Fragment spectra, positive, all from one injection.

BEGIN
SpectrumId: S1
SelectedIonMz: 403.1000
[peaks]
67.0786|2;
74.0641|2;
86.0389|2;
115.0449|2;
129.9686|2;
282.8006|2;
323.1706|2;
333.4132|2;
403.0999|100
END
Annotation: No confident match or formula. CE 27.5.

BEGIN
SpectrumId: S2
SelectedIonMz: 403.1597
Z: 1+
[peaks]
67.0550|48 (C5H7+);
69.0342|45 (C4H5O+);
71.0499|24 (C4H7O+);
81.0341|49 (C5H5O+);
85.0290|36 (C4H5O2+);
93.0704|16 (C7H9+);
95.0860|47 (C7H11+);
97.0289|18 (C5H5O2+);
109.0287|51 (C6H5O2+);
109.1014|47 (C8H13+);
119.0856|16 (C9H11+);
127.0391|100 (C6H7O3+);
137.0960|33 (C9H13O+);
155.1065|39 (C9H15O2+)
END
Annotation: Ion formula C18H27O10+; adduct and structure open. CE 27.5.

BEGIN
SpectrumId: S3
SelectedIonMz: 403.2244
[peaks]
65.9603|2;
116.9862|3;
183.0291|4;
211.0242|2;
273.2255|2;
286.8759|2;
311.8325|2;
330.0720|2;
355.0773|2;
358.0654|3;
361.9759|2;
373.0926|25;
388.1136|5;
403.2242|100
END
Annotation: Unassigned. CE 27.5.

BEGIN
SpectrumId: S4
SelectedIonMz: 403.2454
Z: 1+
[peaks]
79.0549|1 (C6H7+);
81.0705|4 (C6H9+);
93.0706|2 (C7H9+);
95.0860|1 (C7H11+);
107.0860|2 (C8H11+);
121.1015|3 (C9H13+);
131.0495|1 (C9H7O+);
175.0749|1 (C11H11O2+);
211.0240|1;
256.2639|2;
343.2240|27 (C20H32NaO3+ (loss of C2H4O2));
344.2277|3;
373.0919|10;
403.2452|100 (precursor)
END
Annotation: Likely formula C22H36O5 ([M+Na]+, ion C22H36NaO5+). CE 27.5.
Candidates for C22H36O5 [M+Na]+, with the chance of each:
CC(=O)OC(CC=C(C)C)C(C)CCCC1(C)OCC(=CCO)CCC1=O (0.05)
CC(=O)OC(CC=C(C)C)C(C)=CCCC1(C)OC1CCC(=CCO)CO (0.04)
CC(=O)OCC=C1CCC(O)C(C)(CCCC(C)C(=O)CC=C(C)C)OC1 (0.03)
other (0.88)

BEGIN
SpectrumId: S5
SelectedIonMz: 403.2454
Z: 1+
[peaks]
95.0861|4;
343.2241|100 (C20H32NaO3+ (loss of C2H4O2));
344.2272|9;
373.0914|16;
403.2456|53 (precursor)
END
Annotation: Likely formula C22H36O5 ([M+Na]+, ion C22H36NaO5+). Class: Prenol lipids. CE 27.5.
Candidates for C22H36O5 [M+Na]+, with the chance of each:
CC(=O)OC(CC=C(C)C)C(C)CCCC1(C)OCC(=CCO)CCC1=O (0.05)
CC(=O)OC(CC=C(C)C)C(C)=CCCC1(C)OC1CCC(=CCO)CO (0.04)
CC(=O)OCC=C1CCC(O)C(C)(CCCC(C)C(=O)CC=C(C)C)OC1 (0.03)
other (0.88)

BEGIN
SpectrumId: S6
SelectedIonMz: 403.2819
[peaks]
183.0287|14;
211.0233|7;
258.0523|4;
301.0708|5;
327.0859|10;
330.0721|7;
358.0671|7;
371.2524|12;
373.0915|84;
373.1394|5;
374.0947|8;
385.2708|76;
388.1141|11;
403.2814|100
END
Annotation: No confident match or formula. CE 27.5.

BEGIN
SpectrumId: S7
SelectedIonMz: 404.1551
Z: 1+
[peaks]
55.0186|10 (C3H3O+);
69.0342|29 (C4H5O+);
73.0291|10 (C3H5O2+);
81.0341|29 (C5H5O+);
85.0290|100 (C4H5O2+);
87.0082|34 (C3H3O3+);
97.0288|46 (C5H5O2+);
99.0445|14 (C5H7O2+);
105.0185|35 (C3H5O4+);
109.0287|32 (C6H5O2+);
127.0391|84 (C6H7O3+);
145.0495|51 (C6H9O4+);
159.0288|27 (C6H7O5+);
231.0502|16 (C9H11O7+)
END
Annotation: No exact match. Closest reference: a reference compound, Cc1cc(OC2OC(COC(=O)CC(=O)O)C(O)C(O)C2O)c(C(C)C)cc1O ([M+NH4]+ 432.1864), shifted by -28.0313 (-C2H4). Ion C17H26NO10+, neutral C17H22O10. CE 27.5.

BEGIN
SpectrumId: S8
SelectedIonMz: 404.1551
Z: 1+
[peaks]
69.0342|35 (C4H5O+);
81.0341|21 (C5H5O+);
85.0290|100 (C4H5O2+);
87.0082|39 (C3H3O3+);
97.0289|26 (C5H5O2+);
99.0446|14 (C5H7O2+);
105.0186|66 (C3H5O4+);
109.0287|26 (C6H5O2+);
121.0649|33 (C8H9O+);
127.0390|69 (C6H7O3+);
145.0495|37 (C6H9O4+);
159.0288|15 (C6H7O5+);
189.0391|14 (C7H9O6+);
231.0497|20 (C9H11O7+)
END
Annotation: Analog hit: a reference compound | Cc1cc(OC2OC(COC(=O)CC(=O)O)C(O)C(O)C2O)c(C(C)C)cc1O | [M+NH4]+ | delta -28.0313 | -C2H4. That gives C17H22O10 ([M+NH4]+). The formula is firmer than the structure. CE 27.5.

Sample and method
Source given for the study: Leonurus japonicus
Acquired on: Q Exactive
Study: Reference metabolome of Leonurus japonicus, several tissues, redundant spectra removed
